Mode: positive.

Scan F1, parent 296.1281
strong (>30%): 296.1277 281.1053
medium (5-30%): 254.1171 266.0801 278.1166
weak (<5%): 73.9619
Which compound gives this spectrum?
Ion C18H18NO3+, likely [M+H]+ of C18H17NO3; structure open. Estimated probability 0.95. Eluted at 4.3 min.
Annotated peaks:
- 254.1171 = C16H16NO2+ (loss of C2H2O)
- 266.0801 = C16H12NO3+ (loss of C2H6)
- 278.1166 = C18H16NO2+ (loss of H2O)
- 281.1053 = C17H15NO3+•
- 296.1277 = precursor
Possible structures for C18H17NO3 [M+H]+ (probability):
- 13% COc1ccc2[nH]c3cc(O)c(C)cc3c2c1C=CC(C)=O
- 87% none of these

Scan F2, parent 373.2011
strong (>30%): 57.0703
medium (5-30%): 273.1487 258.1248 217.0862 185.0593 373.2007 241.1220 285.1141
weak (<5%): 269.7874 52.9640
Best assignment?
Ion formula C22H29O5+; adduct and structure open. Likely class: Benzene and substituted derivatives. Estimated probability 0.99. Eluted at 6.0 min.
Annotated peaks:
- 57.0703 = C4H9+
- 185.0593 = C12H9O2+ (loss of C10H20O3)
- 217.0862 = C13H13O3+ (loss of C9H16O2)
- 241.1220 = C16H17O2+ (loss of C6H12O3)
- 258.1248 = C16H18O3+•
- 273.1487 = C17H21O3+ (loss of C5H8O2)
- 373.2007 = precursor

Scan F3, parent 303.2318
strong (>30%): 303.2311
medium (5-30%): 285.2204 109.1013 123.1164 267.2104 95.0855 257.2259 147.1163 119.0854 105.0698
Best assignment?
Ion formula C20H31O2+; adduct and structure open. Likely class: Prenol lipids. Estimated probability 1.00. Eluted at 6.1 min.
Annotated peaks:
- 95.0855 = C7H11+
- 105.0698 = C8H9+ (loss of C12H22O2)
- 109.1013 = C8H13+ (loss of C12H18O2)
- 119.0854 = C9H11+ (loss of C11H20O2)
- 123.1164 = C9H15+ (loss of C11H16O2)
- 147.1163 = C11H15+ (loss of C9H16O2)
- 257.2259 = C19H29+ (loss of CH2O2)
- 267.2104 = C20H27+ (loss of 2 H2O)
- 285.2204 = C20H29O+ (loss of H2O)
- 303.2311 = precursor

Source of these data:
Source given for the study: environmental samples
Mass spectrometer: Q Exactive
Method: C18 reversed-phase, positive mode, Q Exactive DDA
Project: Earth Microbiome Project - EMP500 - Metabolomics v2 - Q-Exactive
